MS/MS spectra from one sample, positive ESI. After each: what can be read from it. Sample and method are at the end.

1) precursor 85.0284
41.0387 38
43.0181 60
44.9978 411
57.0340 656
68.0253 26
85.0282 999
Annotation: Composition C4H5O2+; not identified further. Another ion of the same compound would help confirm this. Confidence 0.98. Observed at 16.6 min.
Peaks:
- 41.0387: C3H5+ loss of CO2
- 43.0181: C2H3O+ loss of C2H2O
- 44.9978: CHO2+ loss of C3H4
- 57.0340: C3H5O+ loss of CO
- 85.0282: C4H5O2+ precursor

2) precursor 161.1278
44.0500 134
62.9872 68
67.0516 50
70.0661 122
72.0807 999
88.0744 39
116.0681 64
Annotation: Composition C7H17N2O2+; not identified further. Class: Carboxylic acids and derivatives. Confidence 1.00. Observed at 17.8 min.
Peaks:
- 44.0500: C2H6N+
- 72.0807: C4H10N+ loss of C3H7NO2

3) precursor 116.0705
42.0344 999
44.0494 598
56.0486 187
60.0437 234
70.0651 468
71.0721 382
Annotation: Composition C5H10NO2+; not identified further. Confidence 1.00. Observed at 17.9 min.
Peaks:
- 42.0344: C2H4N+ loss of C3H6O2
- 44.0494: C2H6N+ loss of C3H4O2
- 56.0486: C3H6N+ loss of C2H4O2
- 60.0437: C2H6NO+ loss of C3H4O
- 70.0651: C4H8N+ loss of CH2O2

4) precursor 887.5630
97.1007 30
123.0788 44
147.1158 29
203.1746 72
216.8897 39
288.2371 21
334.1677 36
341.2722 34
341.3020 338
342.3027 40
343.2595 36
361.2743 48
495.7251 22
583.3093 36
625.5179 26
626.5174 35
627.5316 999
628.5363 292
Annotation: Likely formula C47H83O13P ([M+H]+, ion C47H84O13P+). Confidence 0.95. Observed at 18.4 min.
Peaks:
- 361.2743: C23H37O3+
- 627.5316: C41H71O4+

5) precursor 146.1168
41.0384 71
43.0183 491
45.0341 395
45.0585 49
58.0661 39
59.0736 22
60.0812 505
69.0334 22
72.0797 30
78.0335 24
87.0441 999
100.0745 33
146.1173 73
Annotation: Likely formula C7H16NO2 ([M]+, ion C7H16NO2+). Confidence 0.89. Observed at 19.0 min.
Structure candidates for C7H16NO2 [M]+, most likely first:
- 0.31 Deoxycarnitine, C[N+](C)(C)CCCC(=O)O
- 0.10 Acetylcholine, CC(=O)OCC[N+](C)(C)C
- 0.59 not listed
Peaks:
- 41.0384: C3H5+
- 43.0183: C2H3O+
- 45.0341: C2H5O+
- 60.0812: C3H10N+ loss of C4H6O2
- 87.0441: C4H7O2+ loss of C3H9N
- 146.1173: C7H16NO2+ precursor

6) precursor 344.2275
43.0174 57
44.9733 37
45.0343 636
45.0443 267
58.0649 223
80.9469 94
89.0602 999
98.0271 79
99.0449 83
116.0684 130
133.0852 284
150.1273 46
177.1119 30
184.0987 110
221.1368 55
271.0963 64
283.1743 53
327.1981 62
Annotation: Composition C14H34NO8+; not identified further. Class: Organooxygen compounds. Confidence 0.99. Observed at 19.2 min.
Peaks:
- 43.0174: C2H3O+
- 45.0343: C2H5O+
- 89.0602: C4H9O2+
- 133.0852: C6H13O3+
- 150.1273: C10H16N+
- 283.1743: C12H27O7+ loss of C2H7NO

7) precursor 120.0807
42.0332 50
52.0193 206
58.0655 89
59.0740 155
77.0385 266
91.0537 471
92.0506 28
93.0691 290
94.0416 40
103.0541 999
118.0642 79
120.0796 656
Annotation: Composition C8H10N+; not identified further. Confidence 1.00. Observed at 19.2 min.
Peaks:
- 42.0332: C2H4N+ loss of C6H6
- 77.0385: C6H5+ loss of C2H5N
- 91.0537: C7H7+ loss of CH3N
- 93.0691: C7H9+ loss of HCN
- 103.0541: C8H7+ loss of NH3
- 120.0796: C8H10N+ precursor

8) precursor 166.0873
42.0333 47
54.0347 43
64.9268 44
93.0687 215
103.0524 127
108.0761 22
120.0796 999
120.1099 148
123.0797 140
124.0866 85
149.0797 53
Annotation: [M+H]+ of C9H11NO2: Phenylalanine, NC(Cc1ccccc1)C(=O)O. Class: Carboxylic acids and derivatives. Confidence 0.90. Observed at 19.8 min.
Structure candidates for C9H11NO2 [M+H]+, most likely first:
- 0.90 Phenylalanine, NC(Cc1ccccc1)C(=O)O
- 0.10 not listed
Peaks:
- 42.0333: C2H4N+
- 93.0687: C7H9+ from *Cc1ccccc1
- 120.0796: C8H10N+ phenylalanine immonium
- 123.0797: C8H11O+ loss of HNCO

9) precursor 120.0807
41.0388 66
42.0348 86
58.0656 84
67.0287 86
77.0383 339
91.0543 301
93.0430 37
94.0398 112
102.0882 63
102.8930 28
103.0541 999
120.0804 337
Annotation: Composition C8H10N+; not identified further. Confidence 1.00. Observed at 20.0 min.
Peaks:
- 41.0388: C3H5+ loss of C5H5N
- 77.0383: C6H5+ loss of C2H5N
- 91.0543: C7H7+ loss of CH3N
- 103.0541: C8H7+ loss of NH3
- 120.0804: C8H10N+ precursor

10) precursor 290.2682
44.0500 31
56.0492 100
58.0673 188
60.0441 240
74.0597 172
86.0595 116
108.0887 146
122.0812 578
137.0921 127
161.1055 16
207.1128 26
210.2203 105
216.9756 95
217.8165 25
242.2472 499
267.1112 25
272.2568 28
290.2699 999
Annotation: Composition C16H36NO3+; not identified further. Confidence 0.96. Observed at 20.1 min.
Peaks:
- 44.0500: C2H6N+
- 56.0492: C3H6N+
- 60.0441: C2H6NO+
- 74.0597: C3H8NO+
- 86.0595: C4H8NO+
- 122.0812: C4H12NO3+
- 210.2203: C14H28N+ loss of C2H8O3
- 242.2472: C15H32NO+ loss of CH4O2
- 272.2568: C16H34NO2+ loss of H2O
- 290.2699: C16H36NO3+ precursor

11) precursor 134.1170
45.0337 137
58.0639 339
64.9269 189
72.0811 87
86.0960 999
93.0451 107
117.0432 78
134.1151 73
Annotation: Likely formula C6H15NO2 ([M+H]+, ion C6H16NO2+). Confidence 0.90. Observed at 20.5 min.
Peaks:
- 45.0337: C2H5O+ loss of C4H11NO
- 72.0811: C4H10N+ loss of C2H6O2
- 86.0960: C5H12N+ loss of CH4O2

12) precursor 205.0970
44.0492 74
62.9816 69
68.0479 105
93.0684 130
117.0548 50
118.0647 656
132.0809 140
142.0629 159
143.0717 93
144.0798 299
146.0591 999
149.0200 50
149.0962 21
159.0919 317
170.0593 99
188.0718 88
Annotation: C11H12N2O2, seen as [M+H]+. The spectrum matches Tryptophan, NC(Cc1c[nH]c2ccccc12)C(=O)O (MSI level 2). Observed at 20.8 min.
Peaks:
- 118.0647: C8H8N+ from *c1c[nH]c2ccccc12
- 132.0809: C9H10N+ from *Cc1c[nH]c2ccccc12
- 144.0798: C10H10N+ loss of CH3NO2
- 146.0591: C9H8NO+ loss of C2H5NO
- 159.0919: C10H11N2+ tryptophan immonium
- 170.0593: C11H8NO+ loss of H2O + NH3

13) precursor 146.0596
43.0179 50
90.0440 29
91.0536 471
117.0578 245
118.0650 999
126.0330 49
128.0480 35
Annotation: Composition C9H8NO+; not identified further. Possibly formed in the source. Confidence 1.00. Observed at 20.9 min.
Peaks:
- 43.0179: C2H3O+
- 91.0536: C7H7+ loss of C2HNO
- 117.0578: C8H7N+•
- 118.0650: C8H8N+ loss of CO

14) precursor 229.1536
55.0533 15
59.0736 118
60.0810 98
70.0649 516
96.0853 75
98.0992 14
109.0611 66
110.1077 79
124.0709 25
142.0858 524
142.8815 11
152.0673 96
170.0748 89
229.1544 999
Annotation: Composition C11H21N2O3+; not identified further. Class: Carboxylic acids and derivatives. Confidence 0.99. Observed at 21.1 min.
Structure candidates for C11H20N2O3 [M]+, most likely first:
- 0.30 Tmap, CC(C(=O)N1CCCC1C(=O)[O-])[N+](C)(C)C
- 0.70 not listed
Peaks:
- 60.0810: C3H10N+
- 70.0649: C4H8N+
- 109.0611: C2H9N2O3+
- 142.0858: C7H12NO2+ loss of C4H9NO
- 229.1544: C11H21N2O3+ precursor

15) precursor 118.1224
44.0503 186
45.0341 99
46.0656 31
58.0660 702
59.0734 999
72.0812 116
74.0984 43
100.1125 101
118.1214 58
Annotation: Composition C6H16NO+; not identified further. Class: Organonitrogen compounds. Confidence 1.00. Observed at 23.0 min.
Peaks:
- 44.0503: C2H6N+ loss of C4H10O
- 45.0341: C2H5O+ loss of C4H11N
- 58.0660: C3H8N+ loss of C3H8O
- 72.0812: C4H10N+ loss of C2H6O
- 100.1125: C6H14N+ loss of H2O
- 118.1214: C6H16NO+ precursor

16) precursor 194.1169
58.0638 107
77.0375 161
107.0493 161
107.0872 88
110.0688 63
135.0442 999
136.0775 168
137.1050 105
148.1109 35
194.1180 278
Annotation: Composition C11H16NO2+; not identified further. Confidence 1.00. Observed at 23.4 min.
Peaks:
- 77.0375: C6H5+
- 107.0493: C7H7O+ loss of C4H9NO
- 135.0442: C8H7O2+ loss of C3H9N
- 194.1180: C11H16NO2+ precursor

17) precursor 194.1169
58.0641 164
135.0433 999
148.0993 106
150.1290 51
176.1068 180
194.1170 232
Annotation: Likely formula C11H15NO2 ([M+H]+, ion C11H16NO2+). Confidence 0.91. Observed at 24.3 min.
Peaks:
- 58.0641: C3H8N+
- 135.0433: C8H7O2+ loss of C3H9N
- 176.1068: C11H14NO+ loss of H2O
- 194.1170: C11H16NO2+ precursor

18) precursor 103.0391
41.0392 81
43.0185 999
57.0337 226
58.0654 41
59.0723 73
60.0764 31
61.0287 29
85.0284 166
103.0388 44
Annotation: Composition C4H7O3+; not identified further. Possibly formed in the source. Confidence 1.00. Observed at 24.4 min.
Peaks:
- 41.0392: C3H5+ loss of CH2O3
- 43.0185: C2H3O+ loss of C2H4O2
- 57.0337: C3H5O+ loss of CH2O2
- 85.0284: C4H5O2+ loss of H2O
- 103.0388: C4H7O3+ precursor

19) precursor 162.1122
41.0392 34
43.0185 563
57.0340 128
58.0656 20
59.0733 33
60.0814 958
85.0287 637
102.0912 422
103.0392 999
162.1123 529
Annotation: Composition C7H16NO3+; not identified further. Class: Organonitrogen compounds. Confidence 1.00. Observed at 24.4 min.
Peaks:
- 43.0185: C2H3O+
- 57.0340: C3H5O+
- 60.0814: C3H10N+
- 85.0287: C4H5O2+ loss of C3H11NO
- 102.0912: C5H12NO+ loss of C2H4O2
- 103.0392: C4H7O3+ loss of C3H9N
- 162.1123: C7H16NO3+ precursor

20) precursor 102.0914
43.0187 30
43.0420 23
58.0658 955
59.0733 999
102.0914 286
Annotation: Composition C5H12NO+; not identified further. Possibly formed in the source. Confidence 0.99. Observed at 24.4 min.
Peaks:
- 58.0658: C3H8N+ loss of C2H4O
- 102.0914: C5H12NO+ precursor

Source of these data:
Organism: Homo sapiens
MS platform: 6545 Q-TOF LC/MS
Study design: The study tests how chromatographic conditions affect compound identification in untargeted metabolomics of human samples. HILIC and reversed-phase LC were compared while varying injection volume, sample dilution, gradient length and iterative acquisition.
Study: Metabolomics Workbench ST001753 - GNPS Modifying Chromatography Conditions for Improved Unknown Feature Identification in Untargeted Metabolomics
